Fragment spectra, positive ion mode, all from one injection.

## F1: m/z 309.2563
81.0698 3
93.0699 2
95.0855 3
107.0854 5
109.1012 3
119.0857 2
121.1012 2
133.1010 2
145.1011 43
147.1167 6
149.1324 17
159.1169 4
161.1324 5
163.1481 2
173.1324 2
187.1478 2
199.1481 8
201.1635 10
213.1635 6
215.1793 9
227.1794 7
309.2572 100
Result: The ion is C23H33+. May be an in-source fragment. Estimated probability 0.98. Retention time: 6.2 min.
Assigned peaks: 309.2572: precursor | 227.1794: C17H23+ (C6H10 lost) | 215.1793: C16H23+ (C7H10 lost) | 213.1635: C16H21+ (C7H12 lost) | 201.1635: C15H21+ | 199.1481: C15H19+ | 187.1478: C14H19+ | 173.1324: C13H17+ | 163.1481: C12H19+ | 161.1324: C12H17+ | 159.1169: C12H15+ | 149.1324: C11H17+ | 147.1167: C11H15+ | 145.1011: C11H13+ | 133.1010: C10H13+ | 121.1012: C9H13+ | 119.0857: C9H11+ | 109.1012: C8H13+ | 107.0854: C8H11+ | 95.0855: C7H11+ | 93.0699: C7H9+ | 81.0698: C6H9+

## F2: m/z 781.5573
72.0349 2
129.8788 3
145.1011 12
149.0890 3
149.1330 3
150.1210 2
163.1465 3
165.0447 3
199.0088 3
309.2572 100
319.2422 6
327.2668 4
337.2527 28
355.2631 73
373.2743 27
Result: The ion is C48H77O8+. Likely class: Steroids and steroid derivatives. Estimated probability 0.99. Retention time: 6.2 min.
Assigned peaks: 373.2743: C24H37O3+ | 355.2631: C24H35O2+ | 337.2527: C24H33O+ | 319.2422: C24H31+ | 309.2572: C23H33+ | 145.1011: C11H13+
Ranked candidates for C24H38O4 [2M+H]+: 12-Ketolithocholic acid, CC(CCC(=O)O)C1CCC2C3CCC4CC(O)CCC4(C)C3CC(=O)C12C: 30% | 7beta-Hydroxy-12-oxo-5beta-cholan-24-oic Acid, CC(CCC(=O)O)C1CCC2C3C(O)CC4CCCCC4(C)C3CC(=O)C12C: 4% | none of these: 66%

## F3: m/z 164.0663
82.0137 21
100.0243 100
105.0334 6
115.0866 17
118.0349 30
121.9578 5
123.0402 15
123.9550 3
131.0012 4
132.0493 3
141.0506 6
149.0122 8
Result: Unknown. Retention time: 6.2 min.

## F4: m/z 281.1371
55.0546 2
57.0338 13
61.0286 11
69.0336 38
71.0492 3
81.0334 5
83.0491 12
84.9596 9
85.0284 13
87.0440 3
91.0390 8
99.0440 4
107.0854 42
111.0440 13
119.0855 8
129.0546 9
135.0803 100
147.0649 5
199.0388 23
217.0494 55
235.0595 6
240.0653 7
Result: The ion is C15H21O5+. Estimated probability 0.99. Retention time: 6.2 min.
Assigned peaks: 147.0649: C6H11O4+ | 135.0803: C9H11O+ | 129.0546: C6H9O3+ | 119.0855: C9H11+ | 111.0440: C6H7O2+ | 107.0854: C8H11+ | 91.0390: C3H7O3+ | 85.0284: C4H5O2+ | 83.0491: C5H7O+ | 81.0334: C5H5O+ | 69.0336: C4H5O+ | 61.0286: C2H5O2+ | 57.0338: C3H5O+

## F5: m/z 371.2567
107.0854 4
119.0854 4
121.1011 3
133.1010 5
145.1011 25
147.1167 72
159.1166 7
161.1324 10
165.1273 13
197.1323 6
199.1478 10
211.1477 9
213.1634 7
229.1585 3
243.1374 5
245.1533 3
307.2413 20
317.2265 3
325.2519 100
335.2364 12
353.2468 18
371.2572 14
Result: The ion is C24H35O3+. Likely class: Steroids and steroid derivatives. May be an in-source fragment. Estimated probability 1.00. Retention time: 6.3 min.
Assigned peaks: 371.2572: precursor | 353.2468: C24H33O2+ (H2O lost) | 335.2364: C24H31O+ (2 H2O lost) | 325.2519: C23H33O+ (CH2O2 lost) | 307.2413: C23H31+ (CH2O2 + H2O lost) | 243.1374: C16H19O2+ | 213.1634: C16H21+ | 211.1477: C16H19+ | 199.1478: C15H19+ | 197.1323: C15H17+ | 165.1273: C11H17O+ | 161.1324: C12H17+ | 159.1166: C12H15+ | 147.1167: C11H15+ | 145.1011: C11H13+ | 133.1010: C10H13+ | 119.0854: C9H11+

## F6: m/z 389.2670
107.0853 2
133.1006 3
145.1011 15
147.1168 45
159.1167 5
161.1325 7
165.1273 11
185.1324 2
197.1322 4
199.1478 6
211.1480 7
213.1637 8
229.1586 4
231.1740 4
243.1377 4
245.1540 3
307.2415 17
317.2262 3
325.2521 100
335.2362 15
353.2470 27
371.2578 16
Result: The ion is C24H37O4+. Estimated probability 1.00. Retention time: 6.3 min.
Assigned peaks: 371.2578: C24H35O3+ (H2O lost) | 353.2470: C24H33O2+ (2 H2O lost) | 335.2362: C24H31O+ (3 H2O lost) | 325.2521: C23H33O+ (CH2O2 + H2O lost) | 307.2415: C23H31+ (CH6O4 lost) | 243.1377: C16H19O2+ | 231.1740: C16H23O+ | 213.1637: C16H21+ | 211.1480: C16H19+ | 199.1478: C15H19+ | 165.1273: C11H17O+ | 161.1325: C12H17+ | 159.1167: C12H15+ | 147.1168: C11H15+ | 145.1011: C11H13+

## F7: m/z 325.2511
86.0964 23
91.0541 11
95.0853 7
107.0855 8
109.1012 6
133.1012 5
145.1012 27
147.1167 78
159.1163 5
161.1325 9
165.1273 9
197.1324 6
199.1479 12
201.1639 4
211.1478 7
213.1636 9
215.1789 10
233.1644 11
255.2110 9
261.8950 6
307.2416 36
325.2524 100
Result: Formula only (level 4): ion C23H33O+; adduct uncertain. Possibly an in-source product of F5. Retention time: 6.3 min.
Assigned peaks: 325.2524: precursor | 307.2416: C23H31+ (H2O lost) | 255.2110: C19H27+ (C4H6O lost) | 215.1789: C16H23+ | 213.1636: C16H21+ | 211.1478: C16H19+ | 201.1639: C15H21+ | 199.1479: C15H19+ | 197.1324: C15H17+ | 165.1273: C11H17O+ | 161.1325: C12H17+ | 159.1163: C12H15+ | 147.1167: C11H15+ | 145.1012: C11H13+ | 133.1012: C10H13+ | 109.1012: C8H13+ | 107.0855: C8H11+ | 95.0853: C7H11+ | 91.0541: C7H7+

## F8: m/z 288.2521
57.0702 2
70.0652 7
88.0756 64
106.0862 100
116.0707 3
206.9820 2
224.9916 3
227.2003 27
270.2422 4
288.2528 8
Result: [M+H]+, C16H33NO3, CCCCCCCCCCCC(=O)N(CCO)CCO, Lauryl diethanolamide [level 2] Chain isomers are possible. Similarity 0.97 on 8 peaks. Retention time: 6.3 min.
Assigned peaks: 288.2528: precursor | 270.2422: C16H32NO2+ (H2O lost) | 227.2003: C14H27O2+ (C2H7NO lost) | 106.0862: C4H12NO2+ | 88.0756: C4H10NO+ | 70.0652: C4H8N+

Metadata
Source: Pan troglodytes
MS platform: Q Exactive
Method: LC-MS/MS, Q Exactive, DDA
Material: feces
Extract: 50% methanol
Data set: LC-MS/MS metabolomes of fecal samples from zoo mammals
